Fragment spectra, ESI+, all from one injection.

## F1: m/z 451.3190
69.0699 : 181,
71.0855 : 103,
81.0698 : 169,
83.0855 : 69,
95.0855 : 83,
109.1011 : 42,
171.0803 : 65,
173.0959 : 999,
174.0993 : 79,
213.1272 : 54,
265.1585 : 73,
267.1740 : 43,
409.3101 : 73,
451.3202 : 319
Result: Ion formula C30H43O3+; adduct and structure open. Class: Steroids and steroid derivatives. tR 8.5 min.
Annotated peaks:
  451.3202 = C30H43O3+ precursor
  409.3101 = C28H41O2+ (C2H2O lost)
  267.1740 = C19H23O+ (C11H20O2 lost)
  265.1585 = C19H21O+ (C11H22O2 lost)
  213.1272 = C15H17O+
  173.0959 = C12H13O+
  171.0803 = C12H11O+
  109.1011 = C8H13+
  95.0855 = C7H11+
  83.0855 = C6H11+
  81.0698 = C6H9+
  71.0855 = C5H11+
  69.0699 = C5H9+

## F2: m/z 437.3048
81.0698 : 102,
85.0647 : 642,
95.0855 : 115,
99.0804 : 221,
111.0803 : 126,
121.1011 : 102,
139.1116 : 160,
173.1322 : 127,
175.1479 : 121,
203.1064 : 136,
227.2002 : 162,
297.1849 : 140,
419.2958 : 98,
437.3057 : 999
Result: Ion formula C29H41O3+; adduct and structure open. tR 7.0 min.
Annotated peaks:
  437.3057 = C29H41O3+ precursor
  297.1849 = C20H25O2+ (C9H16O lost)
  227.2002 = C14H27O2+
  203.1064 = C13H15O2+
  175.1479 = C13H19+
  173.1322 = C13H17+
  139.1116 = C9H15O+
  121.1011 = C9H13+
  111.0803 = C7H11O+
  99.0804 = C6H11O+
  95.0855 = C7H11+
  85.0647 = C5H9O+
  81.0698 = C6H9+

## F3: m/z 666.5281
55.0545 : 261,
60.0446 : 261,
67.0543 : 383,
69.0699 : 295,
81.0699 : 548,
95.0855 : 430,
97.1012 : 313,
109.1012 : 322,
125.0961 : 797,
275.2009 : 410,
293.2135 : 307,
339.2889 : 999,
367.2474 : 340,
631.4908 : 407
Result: Ion formula C39H72NO7+; adduct and structure open. tR 10.0 min.
Annotated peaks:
  631.4908 = C39H67O6+ (H2O + NH3 lost)
  367.2474 = C21H35O5+
  339.2889 = C21H39O3+
  293.2135 = C21H27N+•
  275.2009 = C18H27O2+
  125.0961 = C8H13O+
  109.1012 = C8H13+
  97.1012 = C7H13+
  95.0855 = C7H11+
  81.0699 = C6H9+
  69.0699 = C5H9+
  67.0543 = C5H7+
  55.0545 = C4H7+

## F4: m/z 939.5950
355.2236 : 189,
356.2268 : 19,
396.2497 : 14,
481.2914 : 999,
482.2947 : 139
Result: C56H84NaO10+; most likely C28H42O5 as [2M+Na]+. No structure assigned. Class: Prenol lipids. This ion alone may not settle the call. tR 7.9 min.
Annotated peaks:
  481.2914 = C28H42NaO5+
  355.2236 = C21H32NaO3+

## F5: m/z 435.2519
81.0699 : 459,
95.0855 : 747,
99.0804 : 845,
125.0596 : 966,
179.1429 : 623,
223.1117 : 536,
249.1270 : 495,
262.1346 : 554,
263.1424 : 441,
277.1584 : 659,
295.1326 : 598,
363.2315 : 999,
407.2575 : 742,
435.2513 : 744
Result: Ion formula C28H35O4+; adduct and structure open. tR 6.2 min.
Annotated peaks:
  435.2513 = C28H35O4+ precursor
  407.2575 = C27H35O3+ (CO lost)
  363.2315 = C25H31O2+ (C3H4O2 lost)
  295.1326 = C19H19O3+ (C9H16O lost)
  277.1584 = C20H21O+ (C8H14O3 lost)
  263.1424 = C19H19O+ (C9H16O3 lost)
  262.1346 = C19H18O+•
  249.1270 = C18H17O+ (C10H18O3 lost)
  223.1117 = C16H15O+
  179.1429 = C12H19O+
  125.0596 = C7H9O2+
  99.0804 = C6H11O+
  95.0855 = C7H11+
  81.0699 = C6H9+

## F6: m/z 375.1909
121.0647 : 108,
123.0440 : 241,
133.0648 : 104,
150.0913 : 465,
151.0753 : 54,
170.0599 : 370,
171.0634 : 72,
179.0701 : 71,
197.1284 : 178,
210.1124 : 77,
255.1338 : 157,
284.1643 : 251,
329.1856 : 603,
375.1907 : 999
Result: C20H27N2O5+; most likely C20H26N2O5 as [M+H]+. No structure assigned. tR 3.9 min.
Annotated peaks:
  375.1907 = C20H27N2O5+ precursor
  329.1856 = C19H25N2O3+ (CH2O2 lost)
  284.1643 = C18H22NO2+ (C2H5NO3 lost)
  255.1338 = C12H19N2O4+ (C8H8O lost)
  210.1124 = C11H16NO3+ (C9H11NO2 lost)
  197.1284 = C10H17N2O2+ (C10H10O3 lost)
  179.0701 = C10H11O3+ (C10H16N2O2 lost)
  170.0599 = C11H8NO+
  151.0753 = C9H11O2+
  150.0913 = C9H12NO+
  133.0648 = C9H9O+
  123.0440 = C7H7O2+
  121.0647 = C8H9O+

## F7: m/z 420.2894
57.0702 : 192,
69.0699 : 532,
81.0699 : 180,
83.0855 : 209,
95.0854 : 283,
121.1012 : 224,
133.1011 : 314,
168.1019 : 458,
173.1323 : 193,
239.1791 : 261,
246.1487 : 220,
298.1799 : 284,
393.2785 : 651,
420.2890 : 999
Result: Tentative composition C28H38NO2+. tR 8.0 min.
Annotated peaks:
  420.2890 = C28H38NO2+ precursor
  393.2785 = C27H37O2+ (HCN lost)
  298.1799 = C19H24NO2+ (C9H14 lost)
  246.1487 = C15H20NO2+ (C13H18 lost)
  239.1791 = C18H23+ (C10H15NO2 lost)
  173.1323 = C13H17+
  168.1019 = C9H14NO2+
  133.1011 = C10H13+
  121.1012 = C9H13+
  95.0854 = C7H11+
  83.0855 = C6H11+
  81.0699 = C6H9+
  69.0699 = C5H9+
  57.0702 = C4H9+

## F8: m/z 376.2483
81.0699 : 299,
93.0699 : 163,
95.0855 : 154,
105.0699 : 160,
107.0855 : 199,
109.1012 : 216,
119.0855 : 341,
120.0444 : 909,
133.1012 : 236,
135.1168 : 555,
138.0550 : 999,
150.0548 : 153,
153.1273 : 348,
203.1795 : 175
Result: Ion formula C22H34NO4+; adduct and structure open. Class: Prenol lipids. tR 6.0 min.
Annotated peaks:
  203.1795 = C15H23+ (C7H11NO4 lost)
  153.1273 = C10H17O+
  150.0548 = C8H8NO2+
  138.0550 = C7H8NO2+
  135.1168 = C10H15+
  133.1012 = C10H13+
  120.0444 = C7H6NO+
  119.0855 = C9H11+
  109.1012 = C8H13+
  107.0855 = C8H11+
  105.0699 = C8H9+
  95.0855 = C7H11+
  93.0699 = C7H9+
  81.0699 = C6H9+

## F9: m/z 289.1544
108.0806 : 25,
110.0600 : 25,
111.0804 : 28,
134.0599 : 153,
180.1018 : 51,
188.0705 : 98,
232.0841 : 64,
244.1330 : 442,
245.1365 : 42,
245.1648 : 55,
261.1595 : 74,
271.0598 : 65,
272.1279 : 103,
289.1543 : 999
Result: C16H21N2O3+; most likely C16H20N2O3 as [M+H]+. No structure assigned. tR 4.4 min.
Annotated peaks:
  289.1543 = C16H21N2O3+ precursor
  272.1279 = C16H18NO3+ (NH3 lost)
  261.1595 = C15H21N2O2+ (CO lost)
  245.1648 = C15H21N2O+ (CO2 lost)
  244.1330 = C15H18NO2+ (CH3NO lost)
  232.0841 = C12H12N2O3+•
  188.0705 = C11H10NO2+ (C5H11NO lost)
  180.1018 = C10H14NO2+ (C6H7NO lost)
  134.0599 = C8H8NO+ (C8H13NO2 lost)
  111.0804 = C7H11O+ (C9H10N2O2 lost)
  110.0600 = C6H8NO+ (C10H13NO2 lost)
  108.0806 = C7H10N+ (C9H11NO3 lost)

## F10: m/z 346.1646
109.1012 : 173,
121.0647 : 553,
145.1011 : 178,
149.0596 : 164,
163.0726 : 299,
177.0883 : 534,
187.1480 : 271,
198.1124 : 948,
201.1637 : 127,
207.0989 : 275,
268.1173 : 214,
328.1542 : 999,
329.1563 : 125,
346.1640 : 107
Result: C19H24NO5+; most likely C19H23NO5 as [M+H]+. No structure assigned. tR 3.8 min.
Annotated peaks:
  346.1640 = C19H24NO5+ precursor
  328.1542 = C19H22NO4+ (H2O lost)
  268.1173 = C13H18NO5+ (C6H6 lost)
  201.1637 = C15H21+ (C4H3NO5 lost)
  198.1124 = C10H16NO3+ (C9H8O2 lost)
  187.1480 = C14H19+ (C5H5NO5 lost)
  149.0596 = C9H9O2+ (C10H15NO3 lost)
  145.1011 = C11H13+
  121.0647 = C8H9O+
  109.1012 = C8H13+

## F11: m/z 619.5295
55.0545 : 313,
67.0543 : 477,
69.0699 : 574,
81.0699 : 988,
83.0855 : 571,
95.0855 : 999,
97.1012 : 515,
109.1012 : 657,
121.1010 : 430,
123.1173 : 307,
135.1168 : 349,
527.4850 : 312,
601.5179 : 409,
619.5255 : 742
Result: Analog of DG 36:2; mass difference -2.0157, -H2. 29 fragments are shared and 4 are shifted. Formula C39H70O5, [M+H]+. Likely change: two fewer hydrogens (one more ring or double bond). Treat the relationship as a lead only. tR 11.6 min.
Annotated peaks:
  619.5255 = C39H71O5+ precursor
  135.1168 = C10H15+
  123.1173 = C9H15+
  121.1010 = C9H13+
  109.1012 = C8H13+
  97.1012 = C7H13+
  95.0855 = C7H11+
  83.0855 = C6H11+
  81.0699 = C6H9+
  69.0699 = C5H9+
  67.0543 = C5H7+
  55.0545 = C4H7+

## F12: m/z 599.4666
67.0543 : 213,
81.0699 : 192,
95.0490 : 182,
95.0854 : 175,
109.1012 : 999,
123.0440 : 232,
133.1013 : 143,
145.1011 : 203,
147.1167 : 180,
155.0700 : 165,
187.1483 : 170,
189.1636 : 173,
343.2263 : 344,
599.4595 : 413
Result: Tentative composition C38H63O5+. tR 10.7 min.
Annotated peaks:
  599.4595 = C38H63O5+ precursor
  343.2263 = C22H31O3+
  189.1636 = C14H21+
  187.1483 = C14H19+
  155.0700 = C8H11O3+
  147.1167 = C11H15+
  145.1011 = C11H13+
  133.1013 = C10H13+
  123.0440 = C7H7O2+
  109.1012 = C8H13+
  95.0854 = C7H11+
  95.0490 = C6H7O+
  81.0699 = C6H9+
  67.0543 = C5H7+

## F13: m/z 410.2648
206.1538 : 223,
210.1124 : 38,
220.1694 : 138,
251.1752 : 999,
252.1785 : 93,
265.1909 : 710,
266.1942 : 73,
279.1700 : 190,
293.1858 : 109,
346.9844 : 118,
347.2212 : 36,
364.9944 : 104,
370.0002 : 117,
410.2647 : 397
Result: Level 4: C21H35N3O5 | [M+H]+. tR 4.6 min.
Annotated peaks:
  410.2647 = C21H36N3O5+ precursor
  293.1858 = C16H25N2O3+ (C5H11NO2 lost)
  279.1700 = C15H23N2O3+ (C6H13NO2 lost)
  265.1909 = C15H25N2O2+ (C6H11NO3 lost)
  251.1752 = C14H23N2O2+ (C7H13NO3 lost)
  220.1694 = C14H22NO+ (C7H14N2O4 lost)
  206.1538 = C13H20NO+

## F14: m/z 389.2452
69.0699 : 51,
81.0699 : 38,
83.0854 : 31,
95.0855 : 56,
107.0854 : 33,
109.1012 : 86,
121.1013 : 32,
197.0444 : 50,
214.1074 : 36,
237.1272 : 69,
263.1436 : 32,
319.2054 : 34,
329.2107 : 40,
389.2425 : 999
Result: Ion formula C25H34NaO2+; adduct and structure open. Class: Prenol lipids. This ion alone may not settle the call. tR 7.5 min.
Annotated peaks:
  389.2425 = C25H34NaO2+ precursor
  319.2054 = C23H27O+ (C2H7NaO lost)
  263.1436 = C19H19O+ (C6H15NaO lost)
  237.1272 = C17H17O+ (C8H17NaO lost)
  121.1013 = C9H13+
  109.1012 = C8H13+
  107.0854 = C8H11+
  95.0855 = C7H11+
  83.0854 = C6H11+
  81.0699 = C6H9+
  69.0699 = C5H9+

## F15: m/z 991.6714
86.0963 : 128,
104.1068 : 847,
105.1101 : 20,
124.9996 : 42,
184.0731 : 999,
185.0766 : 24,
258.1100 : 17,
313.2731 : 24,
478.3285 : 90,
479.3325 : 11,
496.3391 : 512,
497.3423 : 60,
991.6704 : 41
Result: Ion formula C48H101N2O14P2+; adduct and structure open. Class: Glycerophospholipids. tR 6.4 min.
Annotated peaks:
  991.6704 = C48H101N2O14P2+ precursor
  496.3391 = C24H51NO7P+
  478.3285 = C24H49NO6P+
  184.0731 = C5H15NO4P+
  124.9996 = C2H6O4P+
  104.1068 = C5H14NO+
  86.0963 = C5H12N+

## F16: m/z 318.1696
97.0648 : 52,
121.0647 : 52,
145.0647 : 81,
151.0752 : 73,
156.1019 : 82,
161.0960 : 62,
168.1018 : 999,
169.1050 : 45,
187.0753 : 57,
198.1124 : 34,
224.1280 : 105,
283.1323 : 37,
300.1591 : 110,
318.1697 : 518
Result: Ion formula C18H24NO4+; adduct and structure open. tR 3.7 min.
Annotated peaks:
  318.1697 = C18H24NO4+ precursor
  300.1591 = C18H22NO3+ (H2O lost)
  224.1280 = C12H18NO3+ (C6H6O lost)
  187.0753 = C12H11O2+ (C6H13NO2 lost)
  168.1018 = C9H14NO2+ (C9H10O2 lost)
  161.0960 = C11H13O+ (C7H11NO3 lost)
  156.1019 = C8H14NO2+ (C10H10O2 lost)
  151.0752 = C9H11O2+ (C9H13NO2 lost)
  145.0647 = C10H9O+ (C8H15NO3 lost)
  121.0647 = C8H9O+ (C10H15NO3 lost)
  97.0648 = C6H9O+

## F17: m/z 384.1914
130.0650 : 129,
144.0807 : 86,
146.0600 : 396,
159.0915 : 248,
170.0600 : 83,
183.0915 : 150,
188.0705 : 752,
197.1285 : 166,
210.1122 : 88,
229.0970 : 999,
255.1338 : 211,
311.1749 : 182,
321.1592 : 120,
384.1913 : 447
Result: C21H26N3O4+; most likely C21H25N3O4 as [M+H]+. No structure assigned. tR 4.4 min.
Annotated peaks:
  384.1913 = C21H26N3O4+ precursor
  321.1592 = C20H21N2O2+ (CH5NO2 lost)
  311.1749 = C19H23N2O2+ (C2H3NO2 lost)
  255.1338 = C12H19N2O4+ (C9H7N lost)
  229.0970 = C13H13N2O2+ (C8H13NO2 lost)
  210.1122 = C11H16NO3+ (C10H10N2O lost)
  197.1285 = C10H17N2O2+ (C11H9NO2 lost)
  188.0705 = C11H10NO2+ (C10H16N2O2 lost)
  183.0915 = C12H11N2+
  170.0600 = C11H8NO+
  159.0915 = C10H11N2+
  146.0600 = C9H8NO+
  144.0807 = C10H10N+
  130.0650 = C9H8N+

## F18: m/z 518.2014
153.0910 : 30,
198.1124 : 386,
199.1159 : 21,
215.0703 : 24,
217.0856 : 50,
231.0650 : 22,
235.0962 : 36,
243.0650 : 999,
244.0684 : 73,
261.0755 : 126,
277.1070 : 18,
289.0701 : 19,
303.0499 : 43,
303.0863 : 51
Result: Level 4: C26H32NO10+. tR 4.2 min.
Annotated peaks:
  303.0863 = C16H15O6+
  303.0499 = C15H11O7+
  261.0755 = C14H13O5+
  243.0650 = C14H11O4+
  217.0856 = C13H13O3+
  198.1124 = C10H16NO3+

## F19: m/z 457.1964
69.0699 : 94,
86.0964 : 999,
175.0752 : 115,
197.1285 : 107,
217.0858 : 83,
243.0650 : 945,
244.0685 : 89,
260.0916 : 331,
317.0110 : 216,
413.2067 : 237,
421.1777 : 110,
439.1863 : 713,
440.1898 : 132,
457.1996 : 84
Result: Tentative composition C24H29N2O7+. tR 4.8 min.
Annotated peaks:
  457.1996 = C24H29N2O7+ precursor
  439.1863 = C24H27N2O6+ (H2O lost)
  413.2067 = C23H29N2O5+ (CO2 lost)
  260.0916 = C14H14NO4+ (C10H15NO3 lost)
  243.0650 = C14H11O4+
  217.0858 = C13H13O3+
  197.1285 = C10H17N2O2+
  175.0752 = C11H11O2+
  86.0964 = C5H12N+
  69.0699 = C5H9+

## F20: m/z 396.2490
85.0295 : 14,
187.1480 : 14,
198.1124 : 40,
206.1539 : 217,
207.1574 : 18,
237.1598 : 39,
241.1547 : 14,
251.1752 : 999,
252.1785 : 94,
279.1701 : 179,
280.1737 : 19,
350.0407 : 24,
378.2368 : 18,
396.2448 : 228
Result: Tentative composition C20H34N3O5+. tR 4.3 min.
Annotated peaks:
  396.2448 = C20H34N3O5+ precursor
  279.1701 = C15H23N2O3+ (C5H11NO2 lost)
  251.1752 = C14H23N2O2+ (C6H11NO3 lost)
  206.1539 = C13H20NO+ (C7H14N2O4 lost)

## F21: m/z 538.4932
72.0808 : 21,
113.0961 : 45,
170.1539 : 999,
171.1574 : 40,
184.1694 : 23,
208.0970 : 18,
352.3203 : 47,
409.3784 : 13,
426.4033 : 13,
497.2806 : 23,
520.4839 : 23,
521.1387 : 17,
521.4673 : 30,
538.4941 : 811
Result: C32H64N3O3+; most likely C32H63N3O3 as [M+H]+. No structure assigned. tR 7.2 min.
Annotated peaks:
  538.4941 = C32H64N3O3+ precursor
  352.3203 = C22H42NO2+ (C10H22N2O lost)
  170.1539 = C10H20NO+
  113.0961 = C7H13O+

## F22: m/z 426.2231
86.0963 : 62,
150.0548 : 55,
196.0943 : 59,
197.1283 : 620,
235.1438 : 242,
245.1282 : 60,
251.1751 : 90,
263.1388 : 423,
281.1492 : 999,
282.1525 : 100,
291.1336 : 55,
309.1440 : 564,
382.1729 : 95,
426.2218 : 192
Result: Tentative composition C20H32N3O7+. tR 3.8 min.
Annotated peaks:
  426.2218 = C20H32N3O7+ precursor
  309.1440 = C15H21N2O5+ (C5H11NO2 lost)
  291.1336 = C15H19N2O4+ (C5H13NO3 lost)
  281.1492 = C14H21N2O4+ (C6H11NO3 lost)
  263.1388 = C14H19N2O3+ (C6H13NO4 lost)
  251.1751 = C14H23N2O2+ (C6H9NO5 lost)
  245.1282 = C14H17N2O2+ (C6H15NO5 lost)
  235.1438 = C13H19N2O2+ (C7H13NO5 lost)
  197.1283 = C10H17N2O2+
  150.0548 = C8H8NO2+
  86.0963 = C5H12N+

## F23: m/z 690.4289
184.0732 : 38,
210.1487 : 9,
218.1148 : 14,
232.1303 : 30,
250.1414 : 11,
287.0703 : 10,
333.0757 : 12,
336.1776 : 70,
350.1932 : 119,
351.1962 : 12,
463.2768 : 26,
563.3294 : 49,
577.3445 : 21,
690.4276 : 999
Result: Level 3: C35H61N3O9 | [M+Na]+ | CCC(C)C1C(=O)OC(C(C)C)C(=O)N(C)C(C(C)C)C(=O)OC(C(C)C)C(=O)N(C)C(C(C)C)C(=O)OC(CC(C)C)C(=O)N1C or isomer The isomer Enniatin A1 (CCC(C)C1C(=O)OC(C(C)C)C(=O)N(C)C(C(C)CC)C(=O)OC(C(C)C)C(=O)N(C)C(C(C)C)C(=O)OC(C(C)C)C(=O)N1C) fits about as well. tR 7.7 min.
Annotated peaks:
  690.4276 = C35H61N3NaO9+ precursor
  577.3445 = C29H50N2NaO8+ (C6H11NO lost)
  563.3294 = C28H48N2NaO8+ (C7H13NO lost)
  463.2768 = C23H40N2NaO6+
  350.1932 = C17H29NNaO5+
  336.1776 = C16H27NNaO5+
  250.1414 = C12H21NNaO3+
  232.1303 = C12H19NNaO2+
  218.1148 = C11H17NNaO2+
  210.1487 = C12H20NO2+

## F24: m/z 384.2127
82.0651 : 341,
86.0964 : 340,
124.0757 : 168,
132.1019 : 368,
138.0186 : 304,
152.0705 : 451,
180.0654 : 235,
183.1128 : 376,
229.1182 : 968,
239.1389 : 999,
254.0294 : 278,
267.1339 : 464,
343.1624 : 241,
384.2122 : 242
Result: C18H30N3O6+; most likely C18H29N3O6 as [M+H]+. No structure assigned. tR 3.7 min.
Annotated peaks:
  384.2122 = C18H30N3O6+ precursor
  267.1339 = C13H19N2O4+ (C5H11NO2 lost)
  239.1389 = C12H19N2O3+ (C6H11NO3 lost)
  229.1182 = C10H17N2O4+ (C8H13NO2 lost)
  183.1128 = C9H15N2O2+
  180.0654 = C9H10NO3+
  152.0705 = C8H10NO2+
  138.0186 = C6H4NO3+
  132.1019 = C6H14NO2+
  124.0757 = C7H10NO+
  86.0964 = C5H12N+
  82.0651 = C5H8N+

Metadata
Organism: Alternaria
Acquired on: Q Exactive
Extract: ethyl acetate
Time: 3 weeks
Method: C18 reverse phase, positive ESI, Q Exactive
Material: fungal culture extract
Data set: Chemical and Genetic Fungal Diversity
